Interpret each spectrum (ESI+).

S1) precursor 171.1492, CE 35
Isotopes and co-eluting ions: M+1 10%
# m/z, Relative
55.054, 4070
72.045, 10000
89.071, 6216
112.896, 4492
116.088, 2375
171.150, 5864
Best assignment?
Ion C9H19N2O+, likely [M+H]+ of C9H18N2O; structure open. RT = 15.7 min.
Peaks: 55.054 = C4H7+; 72.045 = C3H6NO+; 89.071 = C3H9N2O+; 171.150 = C9H19N2O+ (precursor)
Structure candidates for C9H18N2O [M+H]+, most likely first: 3-Cyclohexyl-1,1-dimethylurea, CN(C)C(=O)NC1CCCCC1 25%; none of these 75%

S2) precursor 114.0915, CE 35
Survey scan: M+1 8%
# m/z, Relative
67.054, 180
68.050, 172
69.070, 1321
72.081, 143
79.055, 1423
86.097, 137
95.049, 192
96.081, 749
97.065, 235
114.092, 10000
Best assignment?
Ion formula C6H12NO+; adduct and structure open. RT = 15.7 min.
Peaks: 67.054 = C5H7+; 68.050 = C4H6N+; 69.070 = C5H9+; 72.081 = C4H10N+; 79.055 = C6H7+; 86.097 = C5H12N+; 96.081 = C6H10N+; 97.065 = C6H9O+; 114.092 = C6H12NO+ (precursor)

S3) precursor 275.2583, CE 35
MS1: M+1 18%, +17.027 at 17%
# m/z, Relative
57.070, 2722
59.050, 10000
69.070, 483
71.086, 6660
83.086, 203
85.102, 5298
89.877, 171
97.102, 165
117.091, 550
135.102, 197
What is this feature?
Ion C16H35O3+, likely [M+H]+ of C16H34O3; structure open. RT = 15.8 min.
Peaks: 57.070 = C4H9+; 59.050 = C3H7O+; 69.070 = C5H9+; 71.086 = C5H11+; 85.102 = C6H13+; 117.091 = C6H13O2+
Structure candidates for C16H34O3 [M+H]+, most likely first: 1-(1-decoxypropan-2-yloxy)propan-2-ol, CCCCCCCCCCOCC(C)OCC(C)O 11%; CC(C)CCCC(C)CCOCC(C)OCC(C)O (in silico) 8%; none of these 81%

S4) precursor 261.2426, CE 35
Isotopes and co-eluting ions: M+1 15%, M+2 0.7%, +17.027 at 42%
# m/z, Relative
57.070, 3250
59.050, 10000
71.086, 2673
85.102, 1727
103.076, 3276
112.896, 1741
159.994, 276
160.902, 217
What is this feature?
Ion C15H33O3+, likely [M+H]+ of C15H32O3; structure open. Class: Organooxygen compounds. RT = 15.8 min.
Peaks: 57.070 = C4H9+; 59.050 = C3H7O+; 71.086 = C5H11+; 85.102 = C6H13+; 103.076 = C5H11O2+
Structure candidates for C15H32O3 [M+H]+, most likely first: 1-[2-(2-methoxyethoxy)ethoxy]decane, CCCCCCCCCCOCCOCCOC 45%; none of these 55%

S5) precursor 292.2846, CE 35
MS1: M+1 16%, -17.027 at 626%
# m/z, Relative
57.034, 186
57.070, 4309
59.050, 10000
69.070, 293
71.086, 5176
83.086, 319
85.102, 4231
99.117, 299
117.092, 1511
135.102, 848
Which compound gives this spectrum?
Ion C16H38NO3+, likely [M+NH4]+ of C16H34O3; structure open. RT = 15.8 min.
Peaks: 57.070 = C4H9+; 59.050 = C3H7O+; 71.086 = C5H11+; 85.102 = C6H13+; 117.092 = C6H13O2+; 135.102 = C6H15O3+

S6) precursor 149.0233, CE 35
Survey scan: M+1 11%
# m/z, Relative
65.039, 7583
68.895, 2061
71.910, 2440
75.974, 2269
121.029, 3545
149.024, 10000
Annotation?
Ion formula C8H5O3+; adduct and structure open. RT = 15.8 min.
Peaks: 65.039 = C5H5+; 121.029 = C7H5O2+; 149.024 = C8H5O3+ (precursor)

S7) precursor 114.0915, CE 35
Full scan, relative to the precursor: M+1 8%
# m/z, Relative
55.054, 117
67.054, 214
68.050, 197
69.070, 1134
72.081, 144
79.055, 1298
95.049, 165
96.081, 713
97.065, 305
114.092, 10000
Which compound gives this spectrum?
Ion formula C6H12NO+; adduct and structure open. RT = 15.8 min.
Peaks: 55.054 = C4H7+; 67.054 = C5H7+; 68.050 = C4H6N+; 69.070 = C5H9+; 72.081 = C4H10N+; 79.055 = C6H7+; 96.081 = C6H10N+; 97.065 = C6H9O+; 114.092 = C6H12NO+ (precursor)

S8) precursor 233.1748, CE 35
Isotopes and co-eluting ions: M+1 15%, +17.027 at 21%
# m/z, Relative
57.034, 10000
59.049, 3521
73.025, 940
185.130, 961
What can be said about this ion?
Ion formula C12H25O4+; adduct and structure open. RT = 15.8 min.
Peaks: 57.034 = C3H5O+; 59.049 = C3H7O+

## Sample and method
Source: Vibrio cholerae
Instrument: Thermo Fusion Orbitrap
Material: bacterial cells
Method: hilic pos
Strain: N16961 background
Run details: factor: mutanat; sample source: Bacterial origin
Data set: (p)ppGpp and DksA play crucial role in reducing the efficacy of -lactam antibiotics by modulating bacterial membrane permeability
